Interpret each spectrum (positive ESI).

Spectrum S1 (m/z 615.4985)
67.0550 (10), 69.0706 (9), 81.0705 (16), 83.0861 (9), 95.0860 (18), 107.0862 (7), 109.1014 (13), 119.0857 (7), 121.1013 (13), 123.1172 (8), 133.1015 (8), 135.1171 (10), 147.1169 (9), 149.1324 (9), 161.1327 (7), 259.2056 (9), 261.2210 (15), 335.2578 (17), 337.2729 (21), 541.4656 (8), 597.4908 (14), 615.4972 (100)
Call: C39H67O5+; most likely C39H66O5 as [M+H]+. No structure assigned. Class: Glycerolipids. Confidence 0.96. Retention time: 7.8 min.
Annotated peaks: m/z 615.4972 C39H67O5+ (precursor); m/z 597.4908 C39H65O4+ loss of H2O; m/z 337.2729 C21H37O3+; m/z 335.2578 C21H35O3+; m/z 261.2210 C18H29O+; m/z 259.2056 C18H27O+; m/z 161.1327 C12H17+; m/z 149.1324 C11H17+; m/z 147.1169 C11H15+; m/z 135.1171 C10H15+; m/z 133.1015 C10H13+; m/z 123.1172 C9H15+; m/z 121.1013 C9H13+; m/z 119.0857 C9H11+; m/z 109.1014 C8H13+; m/z 107.0862 C8H11+; m/z 95.0860 C7H11+; m/z 83.0861 C6H11+; m/z 81.0705 C6H9+; m/z 69.0706 C5H9+; m/z 67.0550 C5H7+

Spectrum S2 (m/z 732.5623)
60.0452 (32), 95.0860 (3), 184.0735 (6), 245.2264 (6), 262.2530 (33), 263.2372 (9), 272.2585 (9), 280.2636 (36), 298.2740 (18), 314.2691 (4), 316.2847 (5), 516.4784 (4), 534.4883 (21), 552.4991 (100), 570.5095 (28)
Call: C40H78NO10+; most likely C40H77NO10 as [M+H]+. No structure assigned. Class: Sphingolipids. Confidence 0.99. Retention time: 7.8 min.
Annotated peaks: m/z 570.5095 C34H68NO5+ loss of C6H10O5; m/z 552.4991 C34H66NO4+ loss of C6H12O6; m/z 534.4883 C34H64NO3+ loss of C6H14O7; m/z 316.2847 C18H38NO3+; m/z 314.2691 C18H36NO3+; m/z 298.2740 C18H36NO2+; m/z 280.2636 C18H34NO+; m/z 272.2585 C16H34NO2+; m/z 263.2372 C18H31O+; m/z 262.2530 C18H32N+; m/z 245.2264 C18H29+; m/z 60.0452 C2H6NO+

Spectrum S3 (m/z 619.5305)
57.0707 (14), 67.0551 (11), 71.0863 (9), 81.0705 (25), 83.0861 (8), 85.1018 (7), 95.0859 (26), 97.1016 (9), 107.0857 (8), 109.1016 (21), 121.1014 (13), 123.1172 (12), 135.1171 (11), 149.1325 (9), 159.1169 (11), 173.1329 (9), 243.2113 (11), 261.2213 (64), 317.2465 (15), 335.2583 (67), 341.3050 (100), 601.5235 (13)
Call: C39H71O5+; most likely C39H70O5 as [M+H]+. No structure assigned. Class: Glycerolipids. Confidence 1.00. Retention time: 8.0 min.
Annotated peaks: m/z 341.3050 C21H41O3+; m/z 335.2583 C21H35O3+; m/z 317.2465 C21H33O2+; m/z 261.2213 C18H29O+; m/z 243.2113 C18H27+; m/z 173.1329 C13H17+; m/z 159.1169 C12H15+; m/z 149.1325 C11H17+; m/z 135.1171 C10H15+; m/z 123.1172 C9H15+; m/z 121.1014 C9H13+; m/z 109.1016 C8H13+; m/z 107.0857 C8H11+; m/z 97.1016 C7H13+; m/z 95.0859 C7H11+; m/z 85.1018 C6H13+; m/z 83.0861 C6H11+; m/z 81.0705 C6H9+; m/z 71.0863 C5H11+; m/z 67.0551 C5H7+; m/z 57.0707 C4H9+

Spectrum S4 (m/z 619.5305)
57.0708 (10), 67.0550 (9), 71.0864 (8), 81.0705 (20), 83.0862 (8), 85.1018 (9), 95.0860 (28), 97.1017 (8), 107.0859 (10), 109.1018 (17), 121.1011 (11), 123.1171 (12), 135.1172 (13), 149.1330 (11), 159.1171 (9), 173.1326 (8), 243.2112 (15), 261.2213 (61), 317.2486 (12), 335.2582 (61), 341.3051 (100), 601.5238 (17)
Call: C39H71O5+; most likely C39H70O5 as [M+H]+. No structure assigned. Confidence 1.00. Retention time: 7.9 min.
Annotated peaks: m/z 341.3051 C21H41O3+; m/z 335.2582 C21H35O3+; m/z 317.2486 C21H33O2+; m/z 261.2213 C18H29O+; m/z 243.2112 C18H27+; m/z 173.1326 C13H17+; m/z 159.1171 C12H15+; m/z 149.1330 C11H17+; m/z 135.1172 C10H15+; m/z 123.1171 C9H15+; m/z 121.1011 C9H13+; m/z 109.1018 C8H13+; m/z 107.0859 C8H11+; m/z 97.1017 C7H13+; m/z 95.0860 C7H11+; m/z 85.1018 C6H13+; m/z 83.0862 C6H11+; m/z 81.0705 C6H9+; m/z 71.0864 C5H11+; m/z 67.0550 C5H7+; m/z 57.0708 C4H9+

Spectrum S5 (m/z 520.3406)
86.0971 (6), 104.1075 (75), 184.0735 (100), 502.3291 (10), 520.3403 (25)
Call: Fragments are those of a lysophosphatidylcholine. Mass fits LPC 18:2, C26H50NO7P, as [M+H]+. Retention time: 7.9 min.
Annotated peaks: m/z 520.3403 C26H51NO7P+ (precursor); m/z 502.3291 C26H49NO6P+ loss of H2O; m/z 184.0735 C5H15NO4P+; m/z 104.1075 C5H14NO+; m/z 86.0971 C5H12N+

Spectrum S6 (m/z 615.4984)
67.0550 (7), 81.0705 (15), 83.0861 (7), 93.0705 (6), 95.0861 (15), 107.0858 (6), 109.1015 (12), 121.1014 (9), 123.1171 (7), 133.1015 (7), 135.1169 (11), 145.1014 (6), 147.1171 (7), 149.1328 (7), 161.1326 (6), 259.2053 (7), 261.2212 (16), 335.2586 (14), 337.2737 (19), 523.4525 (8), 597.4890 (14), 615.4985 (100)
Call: C39H67O5+; most likely C39H66O5 as [M+H]+. No structure assigned. Class: Glycerolipids. Confidence 0.95. Retention time: 7.8 min.
Annotated peaks: m/z 615.4985 C39H67O5+ (precursor); m/z 597.4890 C39H65O4+ loss of H2O; m/z 523.4525 C36H59O2+ loss of C3H8O3; m/z 337.2737 C21H37O3+; m/z 335.2586 C21H35O3+; m/z 261.2212 C18H29O+; m/z 259.2053 C18H27O+; m/z 161.1326 C12H17+; m/z 149.1328 C11H17+; m/z 147.1171 C11H15+; m/z 145.1014 C11H13+; m/z 135.1169 C10H15+; m/z 133.1015 C10H13+; m/z 123.1171 C9H15+; m/z 121.1014 C9H13+; m/z 109.1015 C8H13+; m/z 107.0858 C8H11+; m/z 95.0861 C7H11+; m/z 93.0705 C7H9+; m/z 83.0861 C6H11+; m/z 81.0705 C6H9+; m/z 67.0550 C5H7+

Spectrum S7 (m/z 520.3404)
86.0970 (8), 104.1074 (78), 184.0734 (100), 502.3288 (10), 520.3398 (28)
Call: LPC 18:2, C26H50NO7P, [M+H]+; lysophosphatidylcholine by its class-specific fragments. Retention time: 7.9 min.
Annotated peaks: m/z 520.3398 C26H51NO7P+ (precursor); m/z 502.3288 C26H49NO6P+ loss of H2O; m/z 184.0734 C5H15NO4P+; m/z 104.1074 C5H14NO+; m/z 86.0970 C5H12N+

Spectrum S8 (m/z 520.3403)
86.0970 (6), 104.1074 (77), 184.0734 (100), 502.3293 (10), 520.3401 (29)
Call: lysophosphatidylcholine; LPC 18:2; C26H50NO7P; [M+H]+. Retention time: 7.9 min.
Annotated peaks: m/z 520.3401 C26H51NO7P+ (precursor); m/z 502.3293 C26H49NO6P+ loss of H2O; m/z 184.0734 C5H15NO4P+; m/z 104.1074 C5H14NO+; m/z 86.0970 C5H12N+

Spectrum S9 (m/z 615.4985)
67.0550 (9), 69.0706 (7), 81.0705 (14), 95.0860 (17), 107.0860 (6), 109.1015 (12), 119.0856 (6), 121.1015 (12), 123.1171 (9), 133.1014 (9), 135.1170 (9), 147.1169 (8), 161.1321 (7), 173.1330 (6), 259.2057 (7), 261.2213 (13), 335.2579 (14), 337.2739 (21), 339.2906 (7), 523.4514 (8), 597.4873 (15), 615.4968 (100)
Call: C39H67O5+; most likely C39H66O5 as [M+H]+. No structure assigned. Class: Glycerolipids. Confidence 0.96. Retention time: 7.8 min.
Annotated peaks: m/z 615.4968 C39H67O5+ (precursor); m/z 597.4873 C39H65O4+ loss of H2O; m/z 523.4514 C36H59O2+ loss of C3H8O3; m/z 339.2906 C21H39O3+; m/z 337.2739 C21H37O3+; m/z 335.2579 C21H35O3+; m/z 261.2213 C18H29O+; m/z 259.2057 C18H27O+; m/z 173.1330 C13H17+; m/z 161.1321 C12H17+; m/z 147.1169 C11H15+; m/z 135.1170 C10H15+; m/z 133.1014 C10H13+; m/z 123.1171 C9H15+; m/z 121.1015 C9H13+; m/z 119.0856 C9H11+; m/z 109.1015 C8H13+; m/z 107.0860 C8H11+; m/z 95.0860 C7H11+; m/z 81.0705 C6H9+; m/z 69.0706 C5H9+; m/z 67.0550 C5H7+

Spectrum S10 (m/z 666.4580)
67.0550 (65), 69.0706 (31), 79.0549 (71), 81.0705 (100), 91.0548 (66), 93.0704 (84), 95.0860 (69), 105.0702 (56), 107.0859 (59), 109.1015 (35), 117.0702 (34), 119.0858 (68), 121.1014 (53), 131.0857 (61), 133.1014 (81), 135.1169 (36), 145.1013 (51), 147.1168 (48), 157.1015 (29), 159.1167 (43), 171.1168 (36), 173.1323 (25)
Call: C37H64NO9+; most likely C37H60O9 as [M+NH4]+. No structure assigned. Confidence 0.77. Retention time: 7.8 min.
Annotated peaks: m/z 173.1323 C13H17+; m/z 171.1168 C13H15+; m/z 159.1167 C12H15+; m/z 157.1015 C12H13+; m/z 147.1168 C11H15+; m/z 145.1013 C11H13+; m/z 135.1169 C10H15+; m/z 133.1014 C10H13+; m/z 131.0857 C10H11+; m/z 121.1014 C9H13+; m/z 119.0858 C9H11+; m/z 117.0702 C9H9+; m/z 109.1015 C8H13+; m/z 107.0859 C8H11+; m/z 105.0702 C8H9+; m/z 95.0860 C7H11+; m/z 93.0704 C7H9+; m/z 91.0548 C7H7+; m/z 81.0705 C6H9+; m/z 79.0549 C6H7+; m/z 69.0706 C5H9+; m/z 67.0550 C5H7+

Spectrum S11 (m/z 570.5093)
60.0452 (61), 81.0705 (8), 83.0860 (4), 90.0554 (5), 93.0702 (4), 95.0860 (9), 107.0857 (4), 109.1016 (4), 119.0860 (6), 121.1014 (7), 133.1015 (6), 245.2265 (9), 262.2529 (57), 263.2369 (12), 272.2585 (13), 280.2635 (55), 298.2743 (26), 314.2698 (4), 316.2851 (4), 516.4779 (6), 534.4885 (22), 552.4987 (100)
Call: Ion formula C34H68NO5+; adduct and structure open. Confidence 1.00. Retention time: 7.8 min.
Annotated peaks: m/z 552.4987 C34H66NO4+ loss of H2O; m/z 534.4885 C34H64NO3+ loss of 2 H2O; m/z 516.4779 C34H62NO2+ loss of 3 H2O; m/z 316.2851 C18H38NO3+; m/z 314.2698 C18H36NO3+; m/z 298.2743 C18H36NO2+; m/z 280.2635 C18H34NO+; m/z 272.2585 C16H34NO2+; m/z 263.2369 C18H31O+; m/z 262.2529 C18H32N+; m/z 245.2265 C18H29+; m/z 133.1015 C10H13+; m/z 121.1014 C9H13+; m/z 119.0860 C9H11+; m/z 109.1016 C8H13+; m/z 107.0857 C8H11+; m/z 95.0860 C7H11+; m/z 93.0702 C7H9+; m/z 90.0554 C3H8NO2+; m/z 83.0860 C6H11+; m/z 81.0705 C6H9+; m/z 60.0452 C2H6NO+

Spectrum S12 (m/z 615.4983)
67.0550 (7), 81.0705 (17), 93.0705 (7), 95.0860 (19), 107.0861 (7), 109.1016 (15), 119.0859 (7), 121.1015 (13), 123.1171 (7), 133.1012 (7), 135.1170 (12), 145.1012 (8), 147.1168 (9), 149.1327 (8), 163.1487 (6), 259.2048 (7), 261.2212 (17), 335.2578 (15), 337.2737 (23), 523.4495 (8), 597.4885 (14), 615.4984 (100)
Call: C39H67O5+; most likely C39H66O5 as [M+H]+. No structure assigned. Class: Glycerolipids. Confidence 0.95. Retention time: 7.8 min.
Annotated peaks: m/z 615.4984 C39H67O5+ (precursor); m/z 597.4885 C39H65O4+ loss of H2O; m/z 523.4495 C36H59O2+ loss of C3H8O3; m/z 337.2737 C21H37O3+; m/z 335.2578 C21H35O3+; m/z 261.2212 C18H29O+; m/z 259.2048 C18H27O+; m/z 163.1487 C12H19+; m/z 149.1327 C11H17+; m/z 147.1168 C11H15+; m/z 145.1012 C11H13+; m/z 135.1170 C10H15+; m/z 133.1012 C10H13+; m/z 123.1171 C9H15+; m/z 121.1015 C9H13+; m/z 119.0859 C9H11+; m/z 109.1016 C8H13+; m/z 107.0861 C8H11+; m/z 95.0860 C7H11+; m/z 93.0705 C7H9+; m/z 81.0705 C6H9+; m/z 67.0550 C5H7+

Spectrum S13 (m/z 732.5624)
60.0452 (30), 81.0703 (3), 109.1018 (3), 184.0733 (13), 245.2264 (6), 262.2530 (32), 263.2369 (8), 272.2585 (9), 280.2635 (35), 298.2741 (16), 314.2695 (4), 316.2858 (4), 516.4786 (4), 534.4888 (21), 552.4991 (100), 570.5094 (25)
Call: C40H78NO10+; most likely C40H77NO10 as [M+H]+. No structure assigned. Confidence 0.99. Retention time: 7.9 min.
Annotated peaks: m/z 570.5094 C34H68NO5+ loss of C6H10O5; m/z 552.4991 C34H66NO4+ loss of C6H12O6; m/z 534.4888 C34H64NO3+ loss of C6H14O7; m/z 298.2741 C18H36NO2+; m/z 280.2635 C18H34NO+; m/z 272.2585 C16H34NO2+; m/z 263.2369 C18H31O+; m/z 262.2530 C18H32N+; m/z 245.2264 C18H29+; m/z 184.0733 C9H12O4+•; m/z 60.0452 C2H6NO+

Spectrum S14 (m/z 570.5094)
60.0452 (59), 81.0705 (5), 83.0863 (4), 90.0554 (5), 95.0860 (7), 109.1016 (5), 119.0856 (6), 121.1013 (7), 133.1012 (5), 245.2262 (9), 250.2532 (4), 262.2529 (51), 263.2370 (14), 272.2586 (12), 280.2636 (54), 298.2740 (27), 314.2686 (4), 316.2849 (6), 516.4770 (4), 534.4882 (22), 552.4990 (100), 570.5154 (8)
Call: Ion formula C34H68NO5+; adduct and structure open. Confidence 1.00. Retention time: 7.8 min.
Annotated peaks: m/z 570.5154 C34H68NO5+ (precursor); m/z 552.4990 C34H66NO4+ loss of H2O; m/z 534.4882 C34H64NO3+ loss of 2 H2O; m/z 516.4770 C34H62NO2+ loss of 3 H2O; m/z 316.2849 C18H38NO3+; m/z 314.2686 C18H36NO3+; m/z 298.2740 C18H36NO2+; m/z 280.2636 C18H34NO+; m/z 272.2586 C16H34NO2+; m/z 263.2370 C18H31O+; m/z 262.2529 C18H32N+; m/z 250.2532 C17H32N+; m/z 245.2262 C18H29+; m/z 133.1012 C10H13+; m/z 121.1013 C9H13+; m/z 119.0856 C9H11+; m/z 109.1016 C8H13+; m/z 95.0860 C7H11+; m/z 90.0554 C3H8NO2+; m/z 83.0863 C6H11+; m/z 81.0705 C6H9+; m/z 60.0452 C2H6NO+

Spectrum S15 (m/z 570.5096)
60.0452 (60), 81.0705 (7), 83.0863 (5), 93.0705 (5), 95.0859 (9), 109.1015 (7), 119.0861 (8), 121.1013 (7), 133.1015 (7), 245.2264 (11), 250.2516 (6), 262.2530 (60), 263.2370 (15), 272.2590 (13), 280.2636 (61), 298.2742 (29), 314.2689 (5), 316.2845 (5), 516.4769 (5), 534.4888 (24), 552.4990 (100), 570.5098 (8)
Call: Ion formula C34H68NO5+; adduct and structure open. Confidence 1.00. Retention time: 7.9 min.
Annotated peaks: m/z 570.5098 C34H68NO5+ (precursor); m/z 552.4990 C34H66NO4+ loss of H2O; m/z 534.4888 C34H64NO3+ loss of 2 H2O; m/z 516.4769 C34H62NO2+ loss of 3 H2O; m/z 316.2845 C18H38NO3+; m/z 314.2689 C18H36NO3+; m/z 298.2742 C18H36NO2+; m/z 280.2636 C18H34NO+; m/z 272.2590 C16H34NO2+; m/z 263.2370 C18H31O+; m/z 262.2530 C18H32N+; m/z 245.2264 C18H29+; m/z 133.1015 C10H13+; m/z 121.1013 C9H13+; m/z 119.0861 C9H11+; m/z 109.1015 C8H13+; m/z 95.0859 C7H11+; m/z 93.0705 C7H9+; m/z 83.0863 C6H11+; m/z 81.0705 C6H9+; m/z 60.0452 C2H6NO+

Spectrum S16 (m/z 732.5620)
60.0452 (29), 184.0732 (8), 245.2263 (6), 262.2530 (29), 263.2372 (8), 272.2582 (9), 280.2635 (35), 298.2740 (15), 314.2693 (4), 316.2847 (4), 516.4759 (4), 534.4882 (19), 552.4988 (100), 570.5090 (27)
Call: C40H78NO10+; most likely C40H77NO10 as [M+H]+. No structure assigned. Class: Sphingolipids. Confidence 0.99. Retention time: 7.8 min.
Annotated peaks: m/z 570.5090 C34H68NO5+ loss of C6H10O5; m/z 552.4988 C34H66NO4+ loss of C6H12O6; m/z 534.4882 C34H64NO3+ loss of C6H14O7; m/z 316.2847 C18H38NO3+; m/z 298.2740 C18H36NO2+; m/z 280.2635 C18H34NO+; m/z 272.2582 C16H34NO2+; m/z 263.2372 C18H31O+; m/z 262.2530 C18H32N+; m/z 245.2263 C18H29+; m/z 60.0452 C2H6NO+

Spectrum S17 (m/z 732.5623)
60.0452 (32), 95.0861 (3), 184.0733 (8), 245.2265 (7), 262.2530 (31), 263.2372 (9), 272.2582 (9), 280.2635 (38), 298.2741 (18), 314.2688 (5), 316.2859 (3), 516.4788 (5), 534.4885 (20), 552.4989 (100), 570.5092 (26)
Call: C40H78NO10+; most likely C40H77NO10 as [M+H]+. No structure assigned. Class: Sphingolipids. Confidence 0.99. Retention time: 7.8 min.
Annotated peaks: m/z 570.5092 C34H68NO5+ loss of C6H10O5; m/z 552.4989 C34H66NO4+ loss of C6H12O6; m/z 534.4885 C34H64NO3+ loss of C6H14O7; m/z 314.2688 C18H36NO3+; m/z 298.2741 C18H36NO2+; m/z 280.2635 C18H34NO+; m/z 272.2582 C16H34NO2+; m/z 263.2372 C18H31O+; m/z 262.2530 C18H32N+; m/z 245.2265 C18H29+; m/z 60.0452 C2H6NO+

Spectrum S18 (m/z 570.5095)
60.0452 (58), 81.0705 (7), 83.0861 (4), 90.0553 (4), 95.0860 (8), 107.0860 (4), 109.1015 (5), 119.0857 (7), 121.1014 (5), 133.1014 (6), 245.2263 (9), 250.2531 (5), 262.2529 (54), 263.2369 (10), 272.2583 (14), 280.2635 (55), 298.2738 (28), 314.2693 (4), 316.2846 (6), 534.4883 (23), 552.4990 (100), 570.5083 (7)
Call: Ion formula C34H68NO5+; adduct and structure open. Confidence 1.00. Retention time: 7.8 min.
Annotated peaks: m/z 570.5083 C34H68NO5+ (precursor); m/z 552.4990 C34H66NO4+ loss of H2O; m/z 534.4883 C34H64NO3+ loss of 2 H2O; m/z 316.2846 C18H38NO3+; m/z 314.2693 C18H36NO3+; m/z 298.2738 C18H36NO2+; m/z 280.2635 C18H34NO+; m/z 272.2583 C16H34NO2+; m/z 263.2369 C18H31O+; m/z 262.2529 C18H32N+; m/z 250.2531 C17H32N+; m/z 245.2263 C18H29+; m/z 133.1014 C10H13+; m/z 121.1014 C9H13+; m/z 119.0857 C9H11+; m/z 109.1015 C8H13+; m/z 107.0860 C8H11+; m/z 95.0860 C7H11+; m/z 90.0553 C3H8NO2+; m/z 83.0861 C6H11+; m/z 81.0705 C6H9+; m/z 60.0452 C2H6NO+

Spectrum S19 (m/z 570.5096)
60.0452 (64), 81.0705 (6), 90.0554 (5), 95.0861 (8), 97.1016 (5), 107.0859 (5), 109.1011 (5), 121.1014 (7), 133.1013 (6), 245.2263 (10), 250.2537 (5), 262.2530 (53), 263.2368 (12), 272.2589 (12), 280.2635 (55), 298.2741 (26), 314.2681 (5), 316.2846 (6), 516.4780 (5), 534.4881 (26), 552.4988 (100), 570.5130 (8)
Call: Ion formula C34H68NO5+; adduct and structure open. Confidence 1.00. Retention time: 7.8 min.
Annotated peaks: m/z 570.5130 C34H68NO5+ (precursor); m/z 552.4988 C34H66NO4+ loss of H2O; m/z 534.4881 C34H64NO3+ loss of 2 H2O; m/z 516.4780 C34H62NO2+ loss of 3 H2O; m/z 316.2846 C18H38NO3+; m/z 314.2681 C18H36NO3+; m/z 298.2741 C18H36NO2+; m/z 280.2635 C18H34NO+; m/z 272.2589 C16H34NO2+; m/z 263.2368 C18H31O+; m/z 262.2530 C18H32N+; m/z 250.2537 C17H32N+; m/z 245.2263 C18H29+; m/z 133.1013 C10H13+; m/z 121.1014 C9H13+; m/z 109.1011 C8H13+; m/z 107.0859 C8H11+; m/z 97.1016 C7H13+; m/z 95.0861 C7H11+; m/z 90.0554 C3H8NO2+; m/z 81.0705 C6H9+; m/z 60.0452 C2H6NO+

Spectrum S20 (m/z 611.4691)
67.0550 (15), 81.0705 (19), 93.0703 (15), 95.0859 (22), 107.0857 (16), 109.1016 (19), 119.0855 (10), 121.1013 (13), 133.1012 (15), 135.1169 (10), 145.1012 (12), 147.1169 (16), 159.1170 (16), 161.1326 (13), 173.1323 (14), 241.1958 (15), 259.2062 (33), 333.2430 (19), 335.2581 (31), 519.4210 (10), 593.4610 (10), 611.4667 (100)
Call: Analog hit: DG 36:6 | [M+H]+ | delta -2.0157 | -H2. Ion C39H63O5+, neutral C39H62O5. The scaffold is a hypothesis. Retention time: 7.8 min.
Annotated peaks: m/z 611.4667 C39H63O5+ (precursor); m/z 335.2581 C21H35O3+; m/z 333.2430 C21H33O3+; m/z 259.2062 C18H27O+; m/z 173.1323 C13H17+; m/z 161.1326 C12H17+; m/z 159.1170 C12H15+; m/z 147.1169 C11H15+; m/z 145.1012 C11H13+; m/z 135.1169 C10H15+; m/z 133.1012 C10H13+; m/z 121.1013 C9H13+; m/z 119.0855 C9H11+; m/z 109.1016 C8H13+; m/z 107.0857 C8H11+; m/z 95.0859 C7H11+; m/z 93.0703 C7H9+; m/z 81.0705 C6H9+; m/z 67.0550 C5H7+

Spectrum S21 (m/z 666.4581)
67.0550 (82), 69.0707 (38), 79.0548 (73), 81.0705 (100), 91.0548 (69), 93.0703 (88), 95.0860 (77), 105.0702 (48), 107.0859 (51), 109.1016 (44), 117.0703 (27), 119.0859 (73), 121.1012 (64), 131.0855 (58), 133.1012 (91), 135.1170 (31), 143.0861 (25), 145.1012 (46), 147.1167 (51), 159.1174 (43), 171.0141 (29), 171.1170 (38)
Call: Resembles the [M+NH4]+ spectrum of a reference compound (CC(=CCCC(C)C1CC(O)C2(C)C3CCC4C(C)(C)C(OC5OCC(O)C(O)C5O)CCC45CC35CC(O)C12C)C(=O)O, m/z 638.4263); the precursor differs by +C2H4. That gives C37H60O9 ([M+NH4]+). The formula is firmer than the structure. Retention time: 7.9 min.
Annotated peaks: m/z 171.1170 C13H15+; m/z 159.1174 C12H15+; m/z 147.1167 C11H15+; m/z 145.1012 C11H13+; m/z 143.0861 C11H11+; m/z 135.1170 C10H15+; m/z 133.1012 C10H13+; m/z 131.0855 C10H11+; m/z 121.1012 C9H13+; m/z 119.0859 C9H11+; m/z 117.0703 C9H9+; m/z 109.1016 C8H13+; m/z 107.0859 C8H11+; m/z 105.0702 C8H9+; m/z 95.0860 C7H11+; m/z 93.0703 C7H9+; m/z 91.0548 C7H7+; m/z 81.0705 C6H9+; m/z 79.0548 C6H7+; m/z 69.0707 C5H9+; m/z 67.0550 C5H7+

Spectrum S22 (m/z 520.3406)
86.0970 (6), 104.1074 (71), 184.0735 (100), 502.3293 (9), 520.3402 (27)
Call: Fragments are those of a lysophosphatidylcholine. Mass fits LPC 18:2, C26H50NO7P, as [M+H]+. Retention time: 8.0 min.
Annotated peaks: m/z 520.3402 C26H51NO7P+ (precursor); m/z 502.3293 C26H49NO6P+ loss of H2O; m/z 184.0735 C5H15NO4P+; m/z 104.1074 C5H14NO+; m/z 86.0970 C5H12N+

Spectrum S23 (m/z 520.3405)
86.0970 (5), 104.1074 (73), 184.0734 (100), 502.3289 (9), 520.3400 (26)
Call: Lipid: LPC 18:2 (C26H50NO7P, [M+H]+). The chain is known only by its carbons and double bonds. Retention time: 8.0 min.
Annotated peaks: m/z 520.3400 C26H51NO7P+ (precursor); m/z 502.3289 C26H49NO6P+ loss of H2O; m/z 184.0734 C5H15NO4P+; m/z 104.1074 C5H14NO+; m/z 86.0970 C5H12N+

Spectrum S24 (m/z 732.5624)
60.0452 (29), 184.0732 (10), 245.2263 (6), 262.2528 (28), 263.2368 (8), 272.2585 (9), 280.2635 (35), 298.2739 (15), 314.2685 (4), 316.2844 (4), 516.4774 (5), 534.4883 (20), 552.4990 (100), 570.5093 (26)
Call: C40H78NO10+; most likely C40H77NO10 as [M+H]+. No structure assigned. Class: Sphingolipids. Confidence 0.99. Retention time: 7.8 min.
Annotated peaks: m/z 570.5093 C34H68NO5+ loss of C6H10O5; m/z 552.4990 C34H66NO4+ loss of C6H12O6; m/z 534.4883 C34H64NO3+ loss of C6H14O7; m/z 314.2685 C18H36NO3+; m/z 298.2739 C18H36NO2+; m/z 280.2635 C18H34NO+; m/z 272.2585 C16H34NO2+; m/z 263.2368 C18H31O+; m/z 262.2528 C18H32N+; m/z 245.2263 C18H29+; m/z 60.0452 C2H6NO+

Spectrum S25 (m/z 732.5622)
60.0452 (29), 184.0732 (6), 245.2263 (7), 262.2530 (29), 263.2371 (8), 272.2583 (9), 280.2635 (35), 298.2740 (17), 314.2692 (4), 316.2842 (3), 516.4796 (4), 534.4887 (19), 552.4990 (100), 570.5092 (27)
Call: C40H78NO10+; most likely C40H77NO10 as [M+H]+. No structure assigned. Class: Sphingolipids. Confidence 0.99. Retention time: 7.8 min.
Annotated peaks: m/z 570.5092 C34H68NO5+ loss of C6H10O5; m/z 552.4990 C34H66NO4+ loss of C6H12O6; m/z 534.4887 C34H64NO3+ loss of C6H14O7; m/z 298.2740 C18H36NO2+; m/z 280.2635 C18H34NO+; m/z 272.2583 C16H34NO2+; m/z 263.2371 C18H31O+; m/z 262.2530 C18H32N+; m/z 245.2263 C18H29+; m/z 60.0452 C2H6NO+

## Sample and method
Source: Coreopsis lanceolata
Instrument: Orbitrap Fusion
Material: flower
Setting: botanical garden, adult live plants
Data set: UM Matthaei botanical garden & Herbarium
Tags: Plant peptides
